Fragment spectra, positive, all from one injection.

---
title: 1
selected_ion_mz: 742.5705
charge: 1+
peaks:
  57.034: 162  # C3H5O+
  57.071: 557  # C4H9+
  69.070: 22
  71.074: 91
  71.086: 551  # C5H11+
  81.070: 28  # C6H9+
  85.102: 379  # C6H13+
  86.097: 672  # C5H12N+
  95.086: 38  # C7H11+
  97.102: 23
  99.117: 25
  109.101: 34  # C8H13+
  146.981: 704  # C2H5NaO4P+
  184.074: 34
  537.523: 165  # C35H69O3+
  559.507: 63
  683.498: 299  # C37H73NaO7P+ (C3H9N lost)
  742.570: 999  # C40H82NNaO7P+ precursor
ID: Tentative composition C40H82NNaO7P+. It comes off at 13.4 min.

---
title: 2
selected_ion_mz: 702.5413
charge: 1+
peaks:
  57.071: 69  # C4H9+
  67.055: 93  # C5H7+
  69.070: 138  # C5H9+
  71.086: 58  # C5H11+
  81.070: 122  # C6H9+
  83.086: 128  # C6H11+
  93.070: 65  # C7H9+
  95.086: 167  # C7H11+
  97.101: 83  # C7H13+
  109.101: 81  # C8H13+
  121.101: 83  # C9H13+
  135.117: 53  # C10H15+
  266.284: 90  # C18H36N+
  313.273: 227  # C19H37O3+
  339.289: 999  # C21H39O3+
  364.260: 360  # C22H36O4+•
  390.275: 79  # C20H41NO4P+
  561.522: 76
ID: The ion is C39H77NO7P+. It comes off at 13.5 min.

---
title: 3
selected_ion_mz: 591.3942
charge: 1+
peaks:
  57.071: 128  # C4H9+
  82.980: 27
  147.117: 171  # C11H15+
  235.051: 67  # C12H12O3P+
  284.221: 30
  291.114: 122  # C16H20O3P+
  347.177: 67  # C20H28O3P+
  385.229: 35
  591.394: 999  # C38H56O3P+ precursor
ID: Likely formula C38H55O3P ([M+H]+, ion C38H56O3P+). It comes off at 13.3 min.
Possible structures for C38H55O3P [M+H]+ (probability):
- (4-tert-butylphenyl) bis(2,4-ditert-butylphenyl) phosphite, CC(C)(C)c1ccc(OP(Oc2ccc(C(C)(C)C)cc2C(C)(C)C)Oc2ccc(C(C)(C)C)cc2C(C)(C)C)cc1, p=0.21
- CC(C)(C)c1cccc(OP(Oc2cccc(C(C)(C)C)c2)Oc2c(C(C)(C)C)cc(C(C)(C)C)cc2C(C)(C)C)c1, p=0.05
- something else, p=0.74

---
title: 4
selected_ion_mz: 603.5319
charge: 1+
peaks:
  55.055: 60  # C4H7+
  57.071: 195  # C4H9+
  67.055: 302  # C5H7+
  69.070: 128  # C5H9+
  71.086: 146  # C5H11+
  79.055: 73  # C6H7+
  81.070: 400  # C6H9+
  83.086: 90  # C6H11+
  85.102: 104  # C6H13+
  91.054: 58  # C7H7+
  93.070: 86  # C7H9+
  95.086: 399  # C7H11+
  97.101: 90  # C7H13+
  107.086: 58  # C8H11+
  109.101: 160  # C8H13+
  121.101: 45  # C9H13+
  123.117: 68  # C9H15+
  603.533: 999  # C39H71O4+ precursor
ID: Likely formula C39H72O5 ([M+H-H2O]+, ion C39H71O4+). It comes off at 13.3 min.

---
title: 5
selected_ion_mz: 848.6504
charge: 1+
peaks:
  60.081: 27
  71.074: 14
  86.097: 170  # C5H12N+
  104.107: 17
  125.000: 90  # C2H6O4P+
  184.073: 999  # C5H15NO4P+
  848.651: 105  # C50H91NO7P+ precursor
ID: Level 3: PC O-42:6 | C50H90NO7P | [M+H]+. It comes off at 13.4 min.

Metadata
Organism or sample type: Homo sapiens
Mass spectrometer: Q-Exactive HF
Treatment: before mindfulness training (control)
Time: before training
Title: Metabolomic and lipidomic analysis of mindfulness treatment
Tags: Metabolomics, lipidomics, LC-MS, mindfulness meditation
Accession: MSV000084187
